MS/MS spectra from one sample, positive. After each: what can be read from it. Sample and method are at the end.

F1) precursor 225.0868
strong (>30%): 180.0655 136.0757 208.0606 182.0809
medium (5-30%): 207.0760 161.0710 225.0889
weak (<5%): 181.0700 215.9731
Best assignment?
C10H13N2O4+; most likely C10H12N2O4 as [M+H]+. No structure assigned. Estimated probability 0.84. Retention time: 36 s.
Peak assignments: 225.0889 C10H13N2O4+ (precursor) | 208.0606 C10H10NO4+ loss of NH3 | 207.0760 C10H11N2O3+ loss of H2O | 182.0809 C9H12NO3+ loss of HNCO | 180.0655 C9H10NO3+ loss of CH3NO | 161.0710 C9H9N2O+ loss of CH2O2 + H2O | 136.0757 C8H10NO+ loss of C2H3NO3

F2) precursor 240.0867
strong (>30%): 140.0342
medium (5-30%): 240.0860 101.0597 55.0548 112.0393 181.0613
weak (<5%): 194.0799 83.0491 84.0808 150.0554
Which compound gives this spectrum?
The ion is C11H14NO5+. Likely class: Pyridines and derivatives. Estimated probability 1.00. Retention time: 22 s.
Peak assignments: 240.0860 C11H14NO5+ (precursor) | 140.0342 C6H6NO3+ | 112.0393 C5H6NO2+ | 101.0597 C5H9O2+ | 83.0491 C5H7O+ | 55.0548 C4H7+

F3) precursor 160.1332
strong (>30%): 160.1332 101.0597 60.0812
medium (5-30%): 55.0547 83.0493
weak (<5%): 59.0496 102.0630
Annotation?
The ion is C8H18NO2+. Estimated probability 1.00. Retention time: 18 s.
Peak assignments: 160.1332 C8H18NO2+ (precursor) | 101.0597 C5H9O2+ loss of C3H9N | 83.0493 C5H7O+ loss of C3H11NO | 60.0812 C3H10N+ | 59.0496 C3H7O+ | 55.0547 C4H7+

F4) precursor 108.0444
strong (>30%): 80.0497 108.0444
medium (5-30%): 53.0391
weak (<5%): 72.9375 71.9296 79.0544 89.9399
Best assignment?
The ion is C6H6NO+. Estimated probability 1.00. Retention time: 37 s.
Peak assignments: 108.0444 C6H6NO+ (precursor) | 80.0497 C5H6N+ loss of CO | 53.0391 C4H5+ loss of C2HNO

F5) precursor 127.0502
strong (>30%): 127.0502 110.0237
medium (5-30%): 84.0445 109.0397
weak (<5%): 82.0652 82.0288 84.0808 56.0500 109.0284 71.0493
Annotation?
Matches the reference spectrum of Thymine. Formula C5H6N2O2, ion [M+H]+, structure c1(O)ncc(C)c(O)n1. Belongs to Diazines. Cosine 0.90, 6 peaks. Retention time: 30 s.
Peak assignments: 127.0502 C5H7N2O2+ (precursor) | 110.0237 C5H4NO2+ loss of NH3 | 109.0397 C5H5N2O+ loss of H2O | 84.0445 C4H6NO+ loss of HNCO | 82.0288 C4H4NO+ loss of CH3NO | 56.0500 C3H6N+ loss of C2HNO2

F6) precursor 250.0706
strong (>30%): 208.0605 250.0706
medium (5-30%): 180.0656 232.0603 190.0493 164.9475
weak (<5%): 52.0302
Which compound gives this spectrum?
C12H12NO5+; most likely C12H11NO5 as [M+H]+. No structure assigned. Estimated probability 0.84. Retention time: 36 s.
Peak assignments: 250.0706 C12H12NO5+ (precursor) | 232.0603 C12H10NO4+ loss of H2O | 208.0605 C10H10NO4+ loss of C2H2O | 190.0493 C10H8NO3+ loss of C2H4O2 | 180.0656 C9H10NO3+ loss of C3H2O2

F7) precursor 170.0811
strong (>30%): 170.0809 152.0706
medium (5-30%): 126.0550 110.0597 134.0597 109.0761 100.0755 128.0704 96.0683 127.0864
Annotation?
The ion is C8H12NO3+. Estimated probability 0.99. Retention time: 21 s.
Peak assignments: 170.0809 C8H12NO3+ (precursor) | 152.0706 C8H10NO2+ loss of H2O | 134.0597 C8H8NO+ loss of 2 H2O | 128.0704 C6H10NO2+ loss of C2H2O | 126.0550 C6H8NO2+ loss of C2H4O | 110.0597 C6H8NO+ loss of C2H4O2 | 100.0755 C5H10NO+ loss of C3H2O2

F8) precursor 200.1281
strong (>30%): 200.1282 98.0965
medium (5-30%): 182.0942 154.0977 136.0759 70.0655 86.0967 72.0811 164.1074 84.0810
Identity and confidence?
The ion is C10H18NO3+. Estimated probability 0.99. Retention time: 23 s.
Peak assignments: 200.1282 C10H18NO3+ (precursor) | 182.0942 C10H14O3+• | 164.1074 C10H14NO+ loss of 2 H2O | 136.0759 C8H10NO+ loss of C2H8O2 | 98.0965 C6H12N+ | 86.0967 C5H12N+ | 84.0810 C5H10N+ | 72.0811 C4H10N+ | 70.0655 C4H8N+

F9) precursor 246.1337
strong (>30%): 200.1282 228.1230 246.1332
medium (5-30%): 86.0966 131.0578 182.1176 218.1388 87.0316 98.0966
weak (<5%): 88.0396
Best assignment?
The ion is C11H20NO5+. Likely class: Carboxylic acids and derivatives. Estimated probability 1.00. Retention time: 24 s.
Peak assignments: 246.1332 C11H20NO5+ (precursor) | 228.1230 C11H18NO4+ loss of H2O | 218.1388 C10H20NO4+ loss of CO | 200.1282 C10H18NO3+ loss of CH2O2 | 182.1176 C10H16NO2+ loss of CH2O2 + H2O | 98.0966 C6H12N+ | 88.0396 C3H6NO2+ | 86.0966 C5H12N+

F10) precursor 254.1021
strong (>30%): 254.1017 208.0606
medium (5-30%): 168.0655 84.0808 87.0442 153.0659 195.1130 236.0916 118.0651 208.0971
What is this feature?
The ion is C12H16NO5+. Estimated probability 0.99. Retention time: 25 s.
Peak assignments: 254.1017 C12H16NO5+ (precursor) | 236.0916 C12H14NO4+ loss of H2O | 208.0971 C11H14NO3+ loss of CH2O2 | 208.0606 C10H10NO4+ loss of C2H6O | 168.0655 C8H10NO3+ loss of C4H6O2 | 118.0651 C8H8N+ | 87.0442 C4H7O2+ | 84.0808 C5H10N+

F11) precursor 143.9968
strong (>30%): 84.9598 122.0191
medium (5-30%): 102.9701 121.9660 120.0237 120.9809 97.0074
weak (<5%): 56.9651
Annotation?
No confident match or formula. Retention time: 106 s.

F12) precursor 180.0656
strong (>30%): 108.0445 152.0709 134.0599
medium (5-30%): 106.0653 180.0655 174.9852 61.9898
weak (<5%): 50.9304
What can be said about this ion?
The ion is C9H10NO3+. Estimated probability 1.00. Retention time: 76 s.
Peak assignments: 180.0655 C9H10NO3+ (precursor) | 152.0709 C8H10NO2+ loss of CO | 134.0599 C8H8NO+ loss of CH2O2 | 108.0445 C6H6NO+ loss of C3H4O2 | 106.0653 C7H8N+ loss of C2H2O3
Candidates, with the chance of each: 2-[2-formyl-5-(hydroxymethyl)pyrrol-1-yl]propanoic acid, CC(C(=O)O)n1c(C=O)ccc1CO as [M+H-H2O]+ (in silico), p=17% | CC1C(=O)OCc2ccc(C=O)n21 as [M+H]+, p=4% | other, p=79%

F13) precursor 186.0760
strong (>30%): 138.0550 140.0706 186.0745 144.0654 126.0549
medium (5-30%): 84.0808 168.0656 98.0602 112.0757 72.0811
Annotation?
The ion is C8H12NO4+. Estimated probability 1.00. Retention time: 24 s.
Peak assignments: 186.0745 C8H12NO4+ (precursor) | 168.0656 C8H10NO3+ loss of H2O | 144.0654 C6H10NO3+ loss of C2H2O | 140.0706 C7H10NO2+ loss of CH2O2 | 138.0550 C7H8NO2+ loss of CH4O2 | 126.0549 C6H8NO2+ loss of C2H4O2 | 112.0757 C6H10NO+ loss of C2H2O3 | 98.0602 C5H8NO+ loss of C3H4O3 | 84.0808 C5H10N+ | 72.0811 C4H10N+

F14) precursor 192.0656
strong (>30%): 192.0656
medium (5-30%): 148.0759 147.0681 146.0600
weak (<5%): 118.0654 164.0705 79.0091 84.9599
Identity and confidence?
C10H10NO3+; most likely C10H9NO3 as [M+H]+. No structure assigned. Estimated probability 0.96. Retention time: 50 s.
Peak assignments: 192.0656 C10H10NO3+ (precursor) | 164.0705 C9H10NO2+ loss of CO | 148.0759 C9H10NO+ loss of CO2 | 147.0681 C9H9NO+• | 146.0600 C9H8NO+ loss of CH2O2 | 118.0654 C8H8N+ loss of C2H2O3

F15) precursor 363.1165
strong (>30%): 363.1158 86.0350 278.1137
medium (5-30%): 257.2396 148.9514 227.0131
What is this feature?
Not annotated. Retention time: 35 s.

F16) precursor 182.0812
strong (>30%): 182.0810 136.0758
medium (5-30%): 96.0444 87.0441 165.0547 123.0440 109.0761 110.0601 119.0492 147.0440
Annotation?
Tentative: Tyrosine (C9H11NO3, [M+H]+), NC(Cc1ccc(O)cc1)C(=O)O, or a close isomer. Compound class: Organic acids and derivatives > Carboxylic acids and derivatives. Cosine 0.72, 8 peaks. Retention time: 21 s.
Peak assignments: 182.0810 C9H12NO3+ (precursor) | 165.0547 C9H9O3+ loss of NH3 | 147.0440 C9H7O2+ loss of H2O + NH3 | 136.0758 C8H10NO+ loss of CH2O2 | 123.0440 C7H7O2+ loss of C2H5NO | 119.0492 C8H7O+ loss of CH5NO2

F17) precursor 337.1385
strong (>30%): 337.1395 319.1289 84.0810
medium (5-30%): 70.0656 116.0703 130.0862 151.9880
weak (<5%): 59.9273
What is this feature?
Best formula C16H20N2O6 as [M+H]+; not identified further. Retention time: 26 s.
Peak assignments: 337.1395 C16H21N2O6+ (precursor) | 319.1289 C16H19N2O5+ loss of H2O | 130.0862 C6H12NO2+ | 116.0703 C5H10NO2+ | 84.0810 C5H10N+ | 70.0656 C4H8N+

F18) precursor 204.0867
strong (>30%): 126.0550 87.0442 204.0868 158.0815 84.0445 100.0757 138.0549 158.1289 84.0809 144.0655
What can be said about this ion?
The ion is C8H14NO5+. Estimated probability 1.00. Retention time: 20 s.
Peak assignments: 204.0868 C8H14NO5+ (precursor) | 158.0815 C7H12NO3+ loss of CH2O2 | 144.0655 C6H10NO3+ loss of C2H4O2 | 138.0549 C7H8NO2+ loss of CH6O3 | 126.0550 C6H8NO2+ loss of C2H6O3 | 100.0757 C5H10NO+ | 87.0442 C4H7O2+ | 84.0809 C5H10N+ | 84.0445 C4H6NO+

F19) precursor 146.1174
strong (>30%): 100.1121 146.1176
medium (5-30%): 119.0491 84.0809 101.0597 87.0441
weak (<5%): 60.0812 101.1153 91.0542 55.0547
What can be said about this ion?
The ion is C7H16NO2+. Likely class: Carboxylic acids and derivatives. Estimated probability 1.00. Retention time: 20 s.
Peak assignments: 146.1176 C7H16NO2+ (precursor) | 101.0597 C5H9O2+ loss of C2H7N | 100.1121 C6H14N+ loss of CH2O2 | 87.0441 C4H7O2+ loss of C3H9N | 84.0809 C5H10N+ loss of C2H6O2 | 60.0812 C3H10N+ loss of C4H6O2

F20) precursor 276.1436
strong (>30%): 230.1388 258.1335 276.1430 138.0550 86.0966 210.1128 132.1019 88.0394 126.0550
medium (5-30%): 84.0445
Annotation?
The ion is C12H22NO6+. Likely class: Carboxylic acids and derivatives. Estimated probability 1.00. Retention time: 23 s.
Peak assignments: 276.1430 C12H22NO6+ (precursor) | 258.1335 C12H20NO5+ loss of H2O | 230.1388 C11H20NO4+ loss of CH2O2 | 210.1128 C11H16NO3+ loss of CH6O3 | 138.0550 C7H8NO2+ | 132.1019 C6H14NO2+ | 126.0550 C6H8NO2+ | 88.0394 C3H6NO2+ | 86.0966 C5H12N+ | 84.0445 C4H6NO+
Candidates for C12H23NO7 [M+H-H2O]+, with the chance of each: CC(C)CC(NC(C=O)C(O)C(O)C(O)CO)C(=O)O, p=25% | CC(C)CC(NCC(=O)C(O)C(O)C(O)CO)C(=O)O, p=6% | other, p=69%

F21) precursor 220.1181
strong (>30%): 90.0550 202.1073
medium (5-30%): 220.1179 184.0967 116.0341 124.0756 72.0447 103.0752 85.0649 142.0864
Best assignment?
[M+H]+ of pantothenic acid (C9H17NO5); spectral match. CC(C)(CO)C(O)C(=O)NCCC(=O)O. Class: Organic oxygen compounds > Organooxygen compounds. Retention time: 33 s.
Peak assignments: 220.1179 C9H18NO5+ (precursor) | 202.1073 C9H16NO4+ loss of H2O | 184.0967 C9H14NO3+ loss of 2 H2O | 142.0864 C7H12NO2+ loss of C2H6O3 | 124.0756 C7H10NO+ loss of C2H8O4 | 116.0341 C4H6NO3+ (*C(=O)NCCC(=O)O) | 103.0752 C5H11O2+ (*C(O)C(C)(C)CO) | 90.0550 C3H8NO2+ | 85.0649 C5H9O+ | 72.0447 C3H6NO+

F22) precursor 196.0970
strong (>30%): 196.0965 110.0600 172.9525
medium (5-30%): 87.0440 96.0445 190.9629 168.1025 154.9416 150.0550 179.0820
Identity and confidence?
The ion is C10H14NO3+. Estimated probability 0.99. Retention time: 26 s.
Peak assignments: 196.0965 C10H14NO3+ (precursor) | 168.1025 C9H14NO2+ loss of CO | 150.0550 C8H8NO2+ loss of C2H6O | 110.0600 C6H8NO+ loss of C4H6O2 | 96.0445 C5H6NO+ | 87.0440 C4H7O2+

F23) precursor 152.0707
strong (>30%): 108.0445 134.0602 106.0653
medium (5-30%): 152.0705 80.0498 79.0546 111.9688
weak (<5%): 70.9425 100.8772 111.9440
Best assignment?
The ion is C8H10NO2+. Possibly formed in the source. Estimated probability 1.00. Retention time: 77 s.
Peak assignments: 152.0705 C8H10NO2+ (precursor) | 134.0602 C8H8NO+ loss of H2O | 108.0445 C6H6NO+ loss of C2H4O | 106.0653 C7H8N+ loss of CH2O2 | 80.0498 C5H6N+ loss of C3H4O2 | 79.0546 C6H7+ loss of C2H3NO2

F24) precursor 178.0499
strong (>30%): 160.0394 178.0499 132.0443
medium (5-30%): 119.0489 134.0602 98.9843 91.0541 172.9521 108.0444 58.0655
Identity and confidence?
The ion is C9H8NO3+. Estimated probability 1.00. Retention time: 38 s.
Peak assignments: 178.0499 C9H8NO3+ (precursor) | 160.0394 C9H6NO2+ loss of H2O | 134.0602 C8H8NO+ loss of CO2 | 132.0443 C8H6NO+ loss of CH2O2 | 119.0489 C8H7O+ loss of CHNO2 | 108.0444 C6H6NO+ loss of C3H2O2 | 91.0541 C7H7+ loss of C2HNO3

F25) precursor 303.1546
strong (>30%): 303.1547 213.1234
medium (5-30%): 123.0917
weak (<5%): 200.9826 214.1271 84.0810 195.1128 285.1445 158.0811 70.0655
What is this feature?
C13H23N2O6+; most likely C13H22N2O6 as [M+H]+. No structure assigned. Estimated probability 0.73. Retention time: 16 s.
Peak assignments: 303.1547 C13H23N2O6+ (precursor) | 213.1234 C10H17N2O3+ loss of C3H6O3 | 123.0917 C7H11N2+ | 84.0810 C5H10N+
Candidates for C13H22N2O6 [M+H]+, with the chance of each: Palythinol, COC1=C(NC(C)CO)CC(O)(CO)CC1=NCC(=O)O, p=16% | COC1=C(NCCO)CC(O)(CO)CC1=[N+](C)CC(=O)[O-], p=6% | other, p=78%

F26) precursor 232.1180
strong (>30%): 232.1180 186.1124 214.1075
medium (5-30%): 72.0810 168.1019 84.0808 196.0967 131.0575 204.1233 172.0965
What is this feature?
The ion is C10H18NO5+. Likely class: Carboxylic acids and derivatives. Estimated probability 0.99. Retention time: 19 s.
Peak assignments: 232.1180 C10H18NO5+ (precursor) | 214.1075 C10H16NO4+ loss of H2O | 204.1233 C9H18NO4+ loss of CO | 196.0967 C10H14NO3+ loss of 2 H2O | 186.1124 C9H16NO3+ loss of CH2O2 | 172.0965 C8H14NO3+ loss of C2H4O2 | 168.1019 C9H14NO2+ loss of CH2O2 + H2O | 84.0808 C5H10N+ | 72.0810 C4H10N+
Candidates, with the chance of each: CC(C)C(NCC(=O)C(O)C(O)CO)C(=O)O as [M+H-H2O]+, p=8% | CC(C)C(C(=O)O)N1CC(O)CC1C(=O)O as [M+H]+, p=5% | other, p=87%

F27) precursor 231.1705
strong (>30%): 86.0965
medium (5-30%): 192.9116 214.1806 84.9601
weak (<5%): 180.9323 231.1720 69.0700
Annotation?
C11H23N2O3+; most likely C11H22N2O3 as [M+H]+. No structure assigned. Likely class: Carboxylic acids and derivatives. Estimated probability 0.98. Retention time: 39 s.
Peak assignments: 231.1720 C11H23N2O3+ (precursor) | 86.0965 C5H12N+

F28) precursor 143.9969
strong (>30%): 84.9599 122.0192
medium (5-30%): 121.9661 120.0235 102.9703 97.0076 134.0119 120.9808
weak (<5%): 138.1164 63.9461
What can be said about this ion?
Unknown. Retention time: 137 s.

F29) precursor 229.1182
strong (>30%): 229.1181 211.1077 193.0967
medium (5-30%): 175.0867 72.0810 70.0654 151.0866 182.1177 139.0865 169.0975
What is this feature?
The ion is C10H17N2O4+. Estimated probability 0.97. Retention time: 23 s.
Peak assignments: 229.1181 C10H17N2O4+ (precursor) | 211.1077 C10H15N2O3+ loss of H2O | 193.0967 C10H13N2O2+ loss of 2 H2O | 175.0867 C10H11N2O+ loss of 3 H2O | 169.0975 C8H13N2O2+ loss of C2H4O2 | 151.0866 C8H11N2O+ loss of C2H6O3 | 139.0865 C7H11N2O+ loss of C3H6O3 | 72.0810 C4H10N+ | 70.0654 C4H8N+

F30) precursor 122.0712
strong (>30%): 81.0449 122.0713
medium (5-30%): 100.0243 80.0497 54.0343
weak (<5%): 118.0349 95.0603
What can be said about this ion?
The ion is C6H8N3+. Estimated probability 1.00. Retention time: 16 s.
Peak assignments: 122.0713 C6H8N3+ (precursor) | 81.0449 C4H5N2+ loss of C2H3N | 80.0497 C5H6N+ loss of CH2N2 | 54.0343 C3H4N+ loss of C3H4N2

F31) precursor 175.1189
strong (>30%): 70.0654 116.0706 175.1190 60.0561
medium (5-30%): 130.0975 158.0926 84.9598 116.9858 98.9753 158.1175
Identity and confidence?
[M+H]+ of C6H14N4O2. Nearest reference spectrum Arginine, N=C(N)NCCCC(N)C(=O)O; the fit is partial, so an isomer is as likely. Belongs to Organic acids and derivatives > Carboxylic acids and derivatives. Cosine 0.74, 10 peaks. Retention time: 19 s.
Peak assignments: 175.1190 C6H15N4O2+ (precursor) | 158.0926 C6H12N3O2+ loss of NH3 | 130.0975 C5H12N3O+ loss of CH3NO | 116.0706 C5H10NO2+ loss of CH5N3 | 70.0654 C4H8N+

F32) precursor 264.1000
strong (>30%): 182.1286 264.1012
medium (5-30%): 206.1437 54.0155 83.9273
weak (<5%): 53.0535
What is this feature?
Unassigned. Retention time: 39 s.

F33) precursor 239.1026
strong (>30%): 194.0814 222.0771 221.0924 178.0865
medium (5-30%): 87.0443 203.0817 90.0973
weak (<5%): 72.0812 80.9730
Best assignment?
The ion is C11H15N2O4+. Estimated probability 0.99. Retention time: 43 s.
Peak assignments: 222.0771 C11H12NO4+ loss of NH3 | 221.0924 C11H13N2O3+ loss of H2O | 203.0817 C11H11N2O2+ loss of 2 H2O | 194.0814 C10H12NO3+ loss of CH3NO | 178.0865 C10H12NO2+ loss of CH3NO2 | 87.0443 C4H7O2+ | 72.0812 C4H10N+

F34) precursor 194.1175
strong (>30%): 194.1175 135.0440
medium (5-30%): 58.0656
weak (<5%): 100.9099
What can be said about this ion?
C11H16NO2+; most likely C11H15NO2 as [M+H]+. No structure assigned. Estimated probability 0.94. Retention time: 95 s.
Peak assignments: 194.1175 C11H16NO2+ (precursor) | 135.0440 C8H7O2+ loss of C3H9N | 58.0656 C3H8N+
Candidates for C11H15NO2 [M+H]+, with the chance of each: 1,3-Benzodioxolylbutanamine, CCC(N)Cc1ccc2c(c1)OCO2, p=11% | CNC(C)Cc1cccc(C(=O)O)c1 (in silico), p=6% | 3-[[ethyl(methyl)amino]methyl]benzoic acid, CCN(C)Cc1cccc(C(=O)O)c1, p=5% | other, p=78%

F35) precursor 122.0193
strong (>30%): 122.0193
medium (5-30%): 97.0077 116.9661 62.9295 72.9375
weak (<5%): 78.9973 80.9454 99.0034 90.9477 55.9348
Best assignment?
No annotation. Retention time: 87 s.

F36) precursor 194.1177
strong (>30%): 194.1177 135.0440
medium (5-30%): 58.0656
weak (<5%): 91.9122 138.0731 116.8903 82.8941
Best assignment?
C11H16NO2+; most likely C11H15NO2 as [M+H]+. No structure assigned. Estimated probability 0.92. Retention time: 65 s.
Peak assignments: 194.1177 C11H16NO2+ (precursor) | 135.0440 C8H7O2+ loss of C3H9N | 58.0656 C3H8N+
Candidates for C11H15NO2 [M+H]+, with the chance of each: 1,3-Benzodioxolylbutanamine, CCC(N)Cc1ccc2c(c1)OCO2, p=15% | 3-[[ethyl(methyl)amino]methyl]benzoic acid, CCN(C)Cc1cccc(C(=O)O)c1, p=6% | other, p=79%

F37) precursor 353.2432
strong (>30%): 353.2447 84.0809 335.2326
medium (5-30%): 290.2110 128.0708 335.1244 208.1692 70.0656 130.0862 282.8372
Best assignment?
The ion is C19H33N2O4+. Likely class: Carboxylic acids and derivatives. Estimated probability 0.99. Retention time: 25 s.
Peak assignments: 353.2447 C19H33N2O4+ (precursor) | 335.2326 C19H31N2O3+ loss of H2O | 290.2110 C18H28NO2+ loss of CH5NO2 | 208.1692 C13H22NO+ | 130.0862 C6H12NO2+ | 128.0708 C6H10NO2+ | 84.0809 C5H10N+ | 70.0656 C4H8N+
Candidates for C19H32N2O4 [M+H]+, with the chance of each: CC(C)CC(=NCCCCC(N)C(=O)O)C1=C(O)CC(C)(C)CC1=O, p=35% | other, p=65%

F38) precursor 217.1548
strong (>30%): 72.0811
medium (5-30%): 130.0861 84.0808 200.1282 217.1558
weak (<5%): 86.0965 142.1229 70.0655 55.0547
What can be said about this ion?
C10H21N2O3+; most likely C10H20N2O3 as [M+H]+. No structure assigned. Estimated probability 0.84. Retention time: 27 s.
Peak assignments: 217.1558 C10H21N2O3+ (precursor) | 200.1282 C10H18NO3+ loss of NH3 | 130.0861 C6H12NO2+ loss of C4H9NO | 84.0808 C5H10N+ | 72.0811 C4H10N+
Candidates for C10H20N2O3 [M+H]+, with the chance of each: Valylvaline, CC(C)C(N)C(=O)NC(C(=O)O)C(C)C, p=24% | other, p=76%

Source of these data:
Organism or sample type: Mus musculus
Instrument: Q Exactive
Strain: C57BL/6N
Time: day 48
Setting: normal light:dark cycle
Treatment: vehicle (borate-buffered saline)
Latitude and longitude as deposited: 40.10 N, 107.25 W
Social defeat: SD
Material: feces
Method: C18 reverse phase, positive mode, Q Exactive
Study: ONR Primary - Stool
